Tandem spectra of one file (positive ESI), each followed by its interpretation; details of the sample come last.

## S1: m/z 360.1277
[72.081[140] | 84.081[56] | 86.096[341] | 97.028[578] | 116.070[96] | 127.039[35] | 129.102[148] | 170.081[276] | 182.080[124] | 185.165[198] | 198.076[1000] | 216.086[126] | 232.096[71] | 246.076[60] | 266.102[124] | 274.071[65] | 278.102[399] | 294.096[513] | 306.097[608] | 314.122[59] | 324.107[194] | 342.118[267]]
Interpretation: C15H22NO9+; most likely C15H21NO9 as [M+H]+. No structure assigned. Retention 143 s.
Possible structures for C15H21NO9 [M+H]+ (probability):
- 0.08 O=C(O)C(Cc1ccc(O)c(O)c1)NCC1(O)OCC(O)C(O)C1O
- 0.05 O=C(O)C(Cc1ccc(O)c(O)c1)NCC1(O)OC(CO)C(O)C1O (in silico)
- 0.87 something else

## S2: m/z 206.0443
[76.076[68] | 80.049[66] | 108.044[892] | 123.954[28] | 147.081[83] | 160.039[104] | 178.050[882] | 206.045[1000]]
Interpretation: Ion formula C10H8NO4+; adduct and structure open. Retention 145 s.

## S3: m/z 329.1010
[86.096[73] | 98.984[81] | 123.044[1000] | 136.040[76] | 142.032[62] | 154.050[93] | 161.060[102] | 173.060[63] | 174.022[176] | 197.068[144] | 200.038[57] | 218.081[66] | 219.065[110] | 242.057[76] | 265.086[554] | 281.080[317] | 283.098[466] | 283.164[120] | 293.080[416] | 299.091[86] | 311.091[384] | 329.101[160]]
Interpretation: Ion formula C18H17O6+; adduct and structure open. Retention 145 s.

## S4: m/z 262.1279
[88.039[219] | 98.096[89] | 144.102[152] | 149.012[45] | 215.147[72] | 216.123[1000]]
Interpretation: C11H20NO6+; most likely C11H19NO6 as [M+H]+. No structure assigned. Retention 146 s.

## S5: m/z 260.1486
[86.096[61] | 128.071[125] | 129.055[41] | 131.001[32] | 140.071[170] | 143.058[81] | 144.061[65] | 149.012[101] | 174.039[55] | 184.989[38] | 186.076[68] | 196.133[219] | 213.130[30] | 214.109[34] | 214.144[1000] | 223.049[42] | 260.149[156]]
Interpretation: C12H22NO5+; most likely C12H21NO5 as [M+H]+. No structure assigned. Retention 148 s.

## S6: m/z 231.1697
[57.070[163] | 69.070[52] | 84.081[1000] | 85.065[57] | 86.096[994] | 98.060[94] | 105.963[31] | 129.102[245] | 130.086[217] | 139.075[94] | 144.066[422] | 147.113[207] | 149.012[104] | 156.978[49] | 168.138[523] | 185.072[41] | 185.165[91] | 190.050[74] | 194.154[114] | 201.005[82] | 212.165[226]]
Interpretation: C11H23N2O3+; most likely C11H22N2O3 as [M+H]+. No structure assigned. Retention 148 s.

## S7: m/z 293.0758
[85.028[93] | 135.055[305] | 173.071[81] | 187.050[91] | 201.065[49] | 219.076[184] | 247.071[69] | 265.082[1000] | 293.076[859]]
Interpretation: Ion formula C13H13N2O6+; adduct and structure open. Retention 148 s.

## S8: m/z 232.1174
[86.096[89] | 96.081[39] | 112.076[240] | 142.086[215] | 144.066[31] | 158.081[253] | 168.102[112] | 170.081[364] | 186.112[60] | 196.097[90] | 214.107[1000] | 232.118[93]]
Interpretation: Peaks explained: 214.107 C10H16NO4+, 170.081 C8H12NO3+, 158.081 C7H12NO3+. C10H18NO5+; most likely C10H17NO5 as [M+H]+. No structure assigned. Retention 152 s.
Possible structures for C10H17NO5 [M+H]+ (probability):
- 0.12 O=C(O)C1CCCCC(=O)N1CC(O)CO (in silico)
- 0.88 something else

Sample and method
Species: Hylobates lar
Mass spectrometer: Q Exactive
Preparation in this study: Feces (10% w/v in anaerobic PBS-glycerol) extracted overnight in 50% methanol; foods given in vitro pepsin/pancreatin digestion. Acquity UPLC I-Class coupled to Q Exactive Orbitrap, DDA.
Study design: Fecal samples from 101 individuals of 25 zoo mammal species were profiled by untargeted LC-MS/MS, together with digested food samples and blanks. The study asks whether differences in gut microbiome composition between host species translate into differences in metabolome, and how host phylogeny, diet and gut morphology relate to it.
Extract: 50% methanol
Material: feces
Method: LC-MS/MS, Q Exactive, DDA
Dataset: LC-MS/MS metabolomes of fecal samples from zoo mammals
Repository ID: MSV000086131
